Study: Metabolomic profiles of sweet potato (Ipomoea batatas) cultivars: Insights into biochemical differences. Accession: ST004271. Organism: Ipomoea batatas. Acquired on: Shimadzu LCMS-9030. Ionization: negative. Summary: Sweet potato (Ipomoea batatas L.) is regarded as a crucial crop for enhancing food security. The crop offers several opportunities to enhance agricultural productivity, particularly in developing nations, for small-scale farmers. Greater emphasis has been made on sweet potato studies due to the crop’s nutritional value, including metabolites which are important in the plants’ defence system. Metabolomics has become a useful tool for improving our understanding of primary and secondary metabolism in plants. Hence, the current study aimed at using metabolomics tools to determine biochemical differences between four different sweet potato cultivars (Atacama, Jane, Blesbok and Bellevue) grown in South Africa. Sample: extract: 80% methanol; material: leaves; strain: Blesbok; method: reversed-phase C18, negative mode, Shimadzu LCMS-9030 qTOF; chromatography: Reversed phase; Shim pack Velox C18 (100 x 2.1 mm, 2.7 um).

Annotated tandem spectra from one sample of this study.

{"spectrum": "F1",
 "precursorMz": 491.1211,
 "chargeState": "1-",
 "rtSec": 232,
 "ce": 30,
 "msms": [[365.0873,0.099,"C17H17O9-"],[179.0345,0.291,"C9H7O4-"],[161.0240,1.000,"C9H5O3-"],[135.0451,0.345,"C8H7O2-"],[133.0298,0.101,"C8H5O2-"]]}
Call: Likely formula C23H24O12 ([M-H]-, ion C23H23O12-). Likely class: Cinnamic acids and derivatives. Estimated probability 0.99.

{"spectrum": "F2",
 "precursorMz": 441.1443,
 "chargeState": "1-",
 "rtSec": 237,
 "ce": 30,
 "msms": [[441.1453,0.073,"C17H29O11S- (precursor)"],[423.1323,0.169,"C17H27O10S- (loss of H2O)"],[395.1350,0.034],[361.1873,0.102,"C17H29O8- (loss of SO3)"],[343.1768,0.038],[309.1018,0.135,"C12H21O7S-"],[267.0905,0.140,"C10H19O6S-"],[187.1339,0.448,"C10H19O3-"],[173.0453,1.000,"C7H9O5-"],[161.0251,0.052,"C9H5O3-"],[155.0341,0.173,"C7H7O4-"],[137.0231,0.087],[135.0455,0.048,"C8H7O2-"],[113.0234,0.085,"C5H5O3-"]]}
Call: Likely formula C17H30O11S ([M-H]-, ion C17H29O11S-). Estimated probability 0.90.

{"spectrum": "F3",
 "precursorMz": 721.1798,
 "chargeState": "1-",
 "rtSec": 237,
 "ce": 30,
 "msms": [[559.1468,0.119,"C27H27O13-"],[531.7237,0.013],[516.1210,0.028],[515.1234,0.109],[497.1098,0.063,"C25H21O11-"],[367.1048,0.025],[353.0886,1.000,"C16H17O9-"],[335.0773,0.137,"C16H15O8-"],[212.2434,0.011],[191.0567,0.175,"C7H11O6-"],[179.0353,0.215,"C9H7O4-"],[173.0454,0.066,"C7H9O5-"],[161.0237,0.053,"C9H5O3-"],[155.0338,0.031]]}
Call: Likely formula C36H34O16 ([M-H]-, ion C36H33O16-). Likely class: Organooxygen compounds. Estimated probability 0.92.

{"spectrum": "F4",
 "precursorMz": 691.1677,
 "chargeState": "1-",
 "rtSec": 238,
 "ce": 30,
 "msms": [[529.1384,0.116],[515.1203,0.103,"C25H23O12-"],[497.1125,0.054],[353.0875,1.000,"C16H17O9-"],[349.0930,0.027],[348.1471,0.022],[335.0785,0.184],[191.0555,0.191,"C7H11O6-"],[179.0345,0.346,"C9H7O4-"],[173.0455,0.069,"C7H9O5-"]]}
Call: Likely formula C35H32O15 ([M-H]-, ion C35H31O15-). Estimated probability 0.99.
Structure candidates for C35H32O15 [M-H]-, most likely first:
  21% COc1cc(C=CC(=O)OC2C(OC(=O)C=Cc3ccc(O)c(O)c3)CC(O)(C(=O)O)CC2OC(=O)C=Cc2ccc(O)c(O)c2)ccc1O
  6% COC(=O)C1(O)CC(OC(=O)C=Cc2ccc(O)c(O)c2)C(OC(=O)C=Cc2ccc(O)c(O)c2)C(OC(=O)C=Cc2ccc(O)c(O)c2)C1
  6% COc1cc(C=CC(=O)OC2CC(O)(C(=O)O)CC(OC(=O)C=Cc3ccc(O)c(O)c3)C2OC(=O)C=Cc2ccc(O)c(O)c2)ccc1O (in silico)
  67% other

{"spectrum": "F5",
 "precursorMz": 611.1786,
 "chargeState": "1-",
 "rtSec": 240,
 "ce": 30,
 "msms": [[449.1461,0.215,"C22H25O10-"],[373.4134,0.107],[353.0881,0.542,"C16H17O9-"],[275.0929,0.688,"C15H15O5-"],[257.0844,0.213],[231.1021,0.547,"C14H15O3-"],[191.0555,1.000,"C7H11O6-"],[187.0757,0.170,"C12H11O2-"],[179.0339,0.571,"C9H7O4-"],[173.0452,0.385,"C7H9O5-"],[161.0237,0.225,"C9H5O3-"],[144.8426,0.061]]}
Call: Ion formula C31H31O13-; adduct and structure open. Estimated probability 0.96.

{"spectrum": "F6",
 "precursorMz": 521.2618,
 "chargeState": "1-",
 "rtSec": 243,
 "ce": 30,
 "msms": [[415.2335,0.380,"C21H35O8-"],[173.0461,0.429,"C7H9O5-"],[161.0455,0.411,"C6H9O5-"],[161.0251,0.690,"C9H5O3-"],[113.0242,1.000,"C5H5O3-"],[101.0237,0.549,"C4H5O3-"]]}
Call: Ion formula C24H41O12-; adduct and structure open. Estimated probability 0.99.

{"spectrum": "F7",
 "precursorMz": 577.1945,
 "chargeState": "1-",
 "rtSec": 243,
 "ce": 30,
 "msms": [[415.1609,0.442,"C19H27O10-"],[415.1263,0.033],[241.1086,0.250,"C12H17O5-"],[238.1296,0.016],[197.1181,0.139,"C11H17O3-"],[191.0553,0.075,"C7H11O6-"],[173.0452,1.000,"C7H9O5-"],[161.0246,0.152,"C9H5O3-"],[155.0355,0.043,"C7H7O4-"]]}
Call: Likely formula C28H34O13 ([M-H]-, ion C28H33O13-). Estimated probability 0.84.

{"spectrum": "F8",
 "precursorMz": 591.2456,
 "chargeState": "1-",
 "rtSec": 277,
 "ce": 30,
 "msms": [[591.2457,0.557,"C30H39O12- (precursor)"],[309.2061,0.140,"C18H29O4-"],[291.1952,0.116,"C18H27O3-"],[253.0913,0.090,"C9H17O8-"],[211.1355,0.117],[197.1166,0.078],[179.0348,0.171,"C9H7O4-"],[161.0240,1.000,"C9H5O3-"],[135.0444,0.122,"C8H7O2-"],[133.0298,0.077,"C8H5O2-"]]}
Call: Likely formula C30H40O12 ([M-H]-, ion C30H39O12-). Estimated probability 0.93.

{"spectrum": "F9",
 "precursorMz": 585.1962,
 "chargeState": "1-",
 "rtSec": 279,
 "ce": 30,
 "msms": [[499.1934,0.139,"C25H32NaO9- (loss of C3H2O3)"],[201.0169,1.000,"C9H6NaO4-"],[161.0236,0.068,"C9H5O3-"]]}
Call: Likely formula C28H36O12 ([M+Na-2H]-, ion C28H34NaO12-). Another ion of the same compound would help confirm this. Estimated probability 0.92.

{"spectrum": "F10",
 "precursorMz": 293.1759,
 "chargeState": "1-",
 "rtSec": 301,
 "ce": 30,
 "msms": [[221.1541,0.397,"C14H21O2- (loss of C3H4O2)"],[220.1459,0.109,"C14H20O2-•"],[205.1239,0.109,"C13H17O2- (loss of C4H8O2)"],[193.1590,0.689,"C13H21O-"],[192.1155,0.446,"C12H16O2-•"],[177.0938,0.157],[136.0889,1.000,"C9H12O-•"]]}
Call: Ion formula C17H25O4-; adduct and structure open. Estimated probability 1.00.

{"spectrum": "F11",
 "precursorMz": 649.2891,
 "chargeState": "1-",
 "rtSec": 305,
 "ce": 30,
 "msms": [[606.1196,0.031],[605.4316,0.035],[605.4064,0.024],[605.2972,1.000,"C32H45O11- (loss of CO2)"],[605.1678,0.041],[563.2881,0.047],[179.0339,0.047,"C9H7O4-"],[161.0239,0.217,"C9H5O3-"],[133.0288,0.022]]}
Call: Ion formula C33H45O13-; adduct and structure open. Estimated probability 0.99.

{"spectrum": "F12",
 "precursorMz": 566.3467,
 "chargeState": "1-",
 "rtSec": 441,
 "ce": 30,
 "msms": [[506.3246,0.047,"C25H49NO7P- (loss of C2H4O2)"],[281.8864,0.026],[281.2490,1.000,"C18H33O2-"],[242.0805,0.024]]}
Call: Likely formula C26H52NO7P ([M+HCOO]-, ion C27H53NO9P-). Estimated probability 0.97.

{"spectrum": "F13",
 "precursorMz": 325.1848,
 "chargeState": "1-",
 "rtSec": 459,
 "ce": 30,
 "msms": [[325.1846,0.730,"C18H29O3S- (precursor)"],[239.0746,0.020],[225.0599,0.016],[212.0524,0.011],[198.0370,0.012],[197.0255,0.021],[184.0198,0.077],[183.1101,0.019],[183.0867,0.043],[183.0120,1.000,"C8H7O3S-"],[170.0048,0.034],[119.0491,0.035]]}
Call: Likely formula C18H30O3S ([M-H]-, ion C18H29O3S-). Likely class: Benzene and substituted derivatives. Estimated probability 1.00.
Structure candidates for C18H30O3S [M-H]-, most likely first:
  24% 4-dodecan-6-ylbenzenesulfonic acid, CCCCCCC(CCCCC)c1ccc(S(=O)(=O)O)cc1
  13% 4-dodecan-3-ylbenzenesulfonic acid, CCCCCCCCCC(CC)c1ccc(S(=O)(=O)O)cc1
  11% 4-dodecan-5-ylbenzenesulfonic acid, CCCCCCCC(CCCC)c1ccc(S(=O)(=O)O)cc1
  5% Dodecylbenzenesulfonic acid, CCCCCCCCCCCCc1ccc(S(=O)(=O)O)cc1
  4% 4-dodecan-4-ylbenzenesulfonic acid, CCCCCCCCC(CCC)c1ccc(S(=O)(=O)O)cc1
  43% other

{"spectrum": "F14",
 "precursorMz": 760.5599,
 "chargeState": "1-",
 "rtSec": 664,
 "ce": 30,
 "msms": [[714.5530,1.000,"C40H76NO9- (loss of CH2O2)"],[703.4946,0.063],[552.5042,0.150],[534.4880,0.300,"C34H64NO3-"]]}
Call: Ion formula C41H78NO11-; adduct and structure open. Likely class: Sphingolipids. Estimated probability 1.00.
